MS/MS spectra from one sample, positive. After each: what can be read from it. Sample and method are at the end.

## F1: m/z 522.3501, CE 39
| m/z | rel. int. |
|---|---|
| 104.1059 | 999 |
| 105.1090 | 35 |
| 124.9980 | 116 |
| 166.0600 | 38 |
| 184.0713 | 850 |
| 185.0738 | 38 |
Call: LPC 18:1, C26H52NO7P, [M+H]+; lysophosphatidylcholine by its class-specific fragments. It comes off at 4.9 min.
Assigned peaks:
- 104.1059 C5H14NO+
- 124.9980 C2H6O4P+
- 184.0713 C5H15NO4P+

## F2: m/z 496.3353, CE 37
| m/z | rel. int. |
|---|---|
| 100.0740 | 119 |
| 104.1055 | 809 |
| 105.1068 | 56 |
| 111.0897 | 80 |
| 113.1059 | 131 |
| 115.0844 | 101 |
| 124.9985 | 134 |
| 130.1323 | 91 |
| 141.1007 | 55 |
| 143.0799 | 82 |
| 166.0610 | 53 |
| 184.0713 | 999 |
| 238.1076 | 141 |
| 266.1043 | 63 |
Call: lysophosphatidylcholine; LPC 16:0; C24H50NO7P; [M+H]+. It comes off at 5.1 min.
Assigned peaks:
- 100.0740 C5H10NO+
- 104.1055 C5H14NO+
- 124.9985 C2H6O4P+
- 166.0610 C5H13NO3P+
- 184.0713 C5H15NO4P+

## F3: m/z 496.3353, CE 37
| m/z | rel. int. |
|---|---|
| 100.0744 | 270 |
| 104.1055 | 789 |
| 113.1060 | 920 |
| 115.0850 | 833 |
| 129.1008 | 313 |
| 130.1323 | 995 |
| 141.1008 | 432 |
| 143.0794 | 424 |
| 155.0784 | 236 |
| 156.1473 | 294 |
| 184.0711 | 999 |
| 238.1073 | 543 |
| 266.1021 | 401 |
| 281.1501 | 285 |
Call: Lipid: LPC 16:0 (C24H50NO7P, [M+H]+). It comes off at 5.3 min.
Assigned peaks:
- 100.0744 C5H10NO+
- 104.1055 C5H14NO+
- 184.0711 C5H15NO4P+
- 281.1501 C12H26O5P+

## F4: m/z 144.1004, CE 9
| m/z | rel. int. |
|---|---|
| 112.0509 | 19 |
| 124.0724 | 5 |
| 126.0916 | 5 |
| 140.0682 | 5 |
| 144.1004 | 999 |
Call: Ion formula C7H14NO2+; adduct and structure open. It comes off at 5.7 min.

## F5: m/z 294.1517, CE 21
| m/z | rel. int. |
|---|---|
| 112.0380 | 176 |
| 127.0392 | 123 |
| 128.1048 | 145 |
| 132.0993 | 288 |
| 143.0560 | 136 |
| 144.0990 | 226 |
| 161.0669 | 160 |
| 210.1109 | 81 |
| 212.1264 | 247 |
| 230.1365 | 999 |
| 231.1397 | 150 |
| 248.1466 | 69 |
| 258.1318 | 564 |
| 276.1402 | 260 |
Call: C12H24NO7+; most likely C12H23NO7 as [M+H]+. No structure assigned. It comes off at 6.9 min.
Assigned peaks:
- 112.0380 C5H6NO2+
- 210.1109 C11H16NO3+ loss of CH8O4
- 212.1264 C11H18NO3+ loss of CH6O4
- 230.1365 C11H20NO4+ loss of CH2O2 + H2O
- 248.1466 C11H22NO5+ loss of CH2O2
- 258.1318 C12H20NO5+ loss of 2 H2O
Candidates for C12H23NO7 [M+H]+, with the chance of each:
- 6% CC(C)CC(NC(C=O)C(O)C(O)C(O)CO)C(=O)O
- 5% CC(C)CC(NCC(=O)C(O)C(O)C(O)CO)C(=O)O
- 89% other

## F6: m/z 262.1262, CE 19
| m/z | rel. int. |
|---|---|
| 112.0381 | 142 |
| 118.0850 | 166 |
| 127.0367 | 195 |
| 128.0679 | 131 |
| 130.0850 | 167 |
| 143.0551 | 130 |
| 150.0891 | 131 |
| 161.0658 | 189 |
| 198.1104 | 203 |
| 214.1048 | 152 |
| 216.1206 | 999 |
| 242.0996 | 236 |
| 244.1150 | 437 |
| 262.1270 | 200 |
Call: Ion formula C11H20NO6+; adduct and structure open. It comes off at 7.2 min.
Assigned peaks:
- 112.0381 C5H6NO2+
- 118.0850 C5H12NO2+
- 130.0850 C6H12NO2+
- 198.1104 C10H16NO3+ loss of CH2O2 + H2O
- 214.1048 C10H16NO4+ loss of CH4O2
- 216.1206 C10H18NO4+ loss of CH2O2
- 244.1150 C11H18NO5+ loss of H2O
- 262.1270 C11H20NO6+ (precursor)

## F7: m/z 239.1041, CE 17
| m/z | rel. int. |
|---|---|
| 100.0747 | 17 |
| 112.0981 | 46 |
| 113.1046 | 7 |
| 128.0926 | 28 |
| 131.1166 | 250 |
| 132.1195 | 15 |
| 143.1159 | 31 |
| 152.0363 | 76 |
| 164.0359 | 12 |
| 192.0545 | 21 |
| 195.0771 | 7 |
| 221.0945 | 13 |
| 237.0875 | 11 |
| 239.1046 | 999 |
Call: Tentative: 4-(2-Hydroxyethyl)-1-piperazineethanesulfonic acid (C8H18N2O4S, [M+H]+), O=S(=O)([O-])CCN1CC[NH+](CCO)CC1, or a close isomer. It comes off at 7.6 min.
Assigned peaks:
- 100.0747 C5H10NO+
- 131.1166 C6H15N2O+
- 143.1159 C7H15N2O+ loss of CH4O3S
- 152.0363 C4H10NO3S+ loss of C4H9NO
- 164.0359 C5H10NO3S+ loss of C3H9NO
- 195.0771 C6H15N2O3S+ loss of C2H4O
- 221.0945 C8H17N2O3S+ loss of H2O
- 239.1046 C8H19N2O4S+ (precursor)

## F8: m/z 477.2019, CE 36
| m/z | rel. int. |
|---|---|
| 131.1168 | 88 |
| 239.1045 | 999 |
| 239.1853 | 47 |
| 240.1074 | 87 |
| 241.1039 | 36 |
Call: Ion formula C16H37N4O8S2+; adduct and structure open. It comes off at 7.7 min.
Assigned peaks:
- 131.1168 C6H15N2O+
- 239.1853 C12H23N4O+

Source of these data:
Species: Homo sapiens
Acquired on: Agilent 6550 QTOF
Run details: method: HILIC positive mode; material: follicular fluid; sample source: Follicular fluid; fertility status: Control
Study: Dysregulated Follicular Fluid Metabolism in Women with Unexplained Infertility
Accession: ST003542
